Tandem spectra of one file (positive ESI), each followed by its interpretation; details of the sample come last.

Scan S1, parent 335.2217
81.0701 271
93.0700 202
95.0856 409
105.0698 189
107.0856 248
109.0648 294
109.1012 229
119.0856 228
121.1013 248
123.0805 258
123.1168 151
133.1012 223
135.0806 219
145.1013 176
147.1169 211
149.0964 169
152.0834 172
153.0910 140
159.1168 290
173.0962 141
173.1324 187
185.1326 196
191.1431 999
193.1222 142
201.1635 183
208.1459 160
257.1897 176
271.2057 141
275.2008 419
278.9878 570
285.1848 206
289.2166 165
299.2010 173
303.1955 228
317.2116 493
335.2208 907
The ion is C20H31O4+. RT = 10.1 min

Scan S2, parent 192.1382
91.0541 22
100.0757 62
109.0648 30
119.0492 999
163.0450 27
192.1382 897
The ion is C12H18NO+. Likely class: Benzene and substituted derivatives. RT = 10.1 min

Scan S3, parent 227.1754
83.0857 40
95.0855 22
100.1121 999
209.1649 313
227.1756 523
The ion is C12H23N2O2+. RT = 10.2 min

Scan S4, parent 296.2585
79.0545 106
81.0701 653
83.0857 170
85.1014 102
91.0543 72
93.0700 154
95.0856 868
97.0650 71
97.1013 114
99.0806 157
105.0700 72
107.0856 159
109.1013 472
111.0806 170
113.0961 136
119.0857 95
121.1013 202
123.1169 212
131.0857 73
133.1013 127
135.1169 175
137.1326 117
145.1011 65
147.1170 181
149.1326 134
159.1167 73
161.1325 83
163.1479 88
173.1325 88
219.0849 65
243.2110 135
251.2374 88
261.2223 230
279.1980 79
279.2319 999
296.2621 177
The ion is C18H34NO2+. RT = 10.2 min

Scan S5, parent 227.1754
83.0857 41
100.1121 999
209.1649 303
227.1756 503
The ion is C12H23N2O2+. RT = 10.3 min

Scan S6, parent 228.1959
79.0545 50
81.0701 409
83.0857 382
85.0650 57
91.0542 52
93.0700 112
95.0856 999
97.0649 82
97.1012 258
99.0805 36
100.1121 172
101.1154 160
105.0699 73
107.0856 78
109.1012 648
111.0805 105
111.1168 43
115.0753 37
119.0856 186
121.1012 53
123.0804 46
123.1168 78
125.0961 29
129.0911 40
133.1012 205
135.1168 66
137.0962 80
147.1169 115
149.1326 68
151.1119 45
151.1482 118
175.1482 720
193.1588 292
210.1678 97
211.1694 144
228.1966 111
The ion is C13H26NO2+. RT = 10.3 min

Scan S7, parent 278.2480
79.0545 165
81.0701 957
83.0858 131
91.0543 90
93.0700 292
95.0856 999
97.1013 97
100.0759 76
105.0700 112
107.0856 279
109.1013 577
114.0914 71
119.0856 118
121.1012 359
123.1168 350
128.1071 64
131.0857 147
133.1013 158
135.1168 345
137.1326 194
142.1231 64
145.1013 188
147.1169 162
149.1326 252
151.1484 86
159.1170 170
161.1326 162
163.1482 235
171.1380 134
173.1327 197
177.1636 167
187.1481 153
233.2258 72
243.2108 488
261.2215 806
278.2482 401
The ion is C18H32NO+. RT = 10.3 min

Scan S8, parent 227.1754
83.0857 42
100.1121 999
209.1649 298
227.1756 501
The ion is C12H23N2O2+. RT = 10.4 min

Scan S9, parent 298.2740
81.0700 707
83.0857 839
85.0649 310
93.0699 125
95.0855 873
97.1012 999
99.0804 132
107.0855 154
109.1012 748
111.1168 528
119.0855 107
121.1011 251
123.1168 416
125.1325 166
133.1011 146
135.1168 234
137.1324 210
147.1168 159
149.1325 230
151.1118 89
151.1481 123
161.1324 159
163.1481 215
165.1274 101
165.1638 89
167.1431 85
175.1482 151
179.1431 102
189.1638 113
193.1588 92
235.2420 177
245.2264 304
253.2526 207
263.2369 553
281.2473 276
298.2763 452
The ion is C18H36NO2+. RT = 10.4 min

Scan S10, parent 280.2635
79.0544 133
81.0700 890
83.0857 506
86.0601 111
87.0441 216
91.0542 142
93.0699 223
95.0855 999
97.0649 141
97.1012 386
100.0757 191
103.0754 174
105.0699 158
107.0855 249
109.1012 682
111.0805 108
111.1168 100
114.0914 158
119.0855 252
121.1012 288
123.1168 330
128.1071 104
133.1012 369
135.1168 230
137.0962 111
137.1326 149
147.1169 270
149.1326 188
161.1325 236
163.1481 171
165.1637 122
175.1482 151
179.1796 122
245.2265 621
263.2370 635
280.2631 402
The ion is C18H34NO+. RT = 10.6 min

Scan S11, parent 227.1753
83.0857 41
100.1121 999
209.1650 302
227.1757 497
The ion is C12H23N2O2+. RT = 10.6 min

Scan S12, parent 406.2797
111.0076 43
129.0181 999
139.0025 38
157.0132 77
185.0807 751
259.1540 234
Ion C20H40NO7+, likely [M+NH4]+ of C20H36O7; structure open. RT = 10.6 min.
Candidates for C20H36O7 [M+NH4]+, with the chance of each: CCCCCCOC(=O)C(O)(CC(=O)OCCCC)CC(=O)OCCCC 0.28; CCCCCCOC(=O)CC(O)(CC(=O)OCCCC)C(=O)OCCCC (in silico) 0.15; tributyl 2-ethoxypropane-1,2,3-tricarboxylate, CCCCOC(=O)CC(CC(=O)OCCCC)(OCC)C(=O)OCCCC 0.04; something else 0.53

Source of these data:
Source given for the study: environmental samples
MS platform: Q Exactive
Study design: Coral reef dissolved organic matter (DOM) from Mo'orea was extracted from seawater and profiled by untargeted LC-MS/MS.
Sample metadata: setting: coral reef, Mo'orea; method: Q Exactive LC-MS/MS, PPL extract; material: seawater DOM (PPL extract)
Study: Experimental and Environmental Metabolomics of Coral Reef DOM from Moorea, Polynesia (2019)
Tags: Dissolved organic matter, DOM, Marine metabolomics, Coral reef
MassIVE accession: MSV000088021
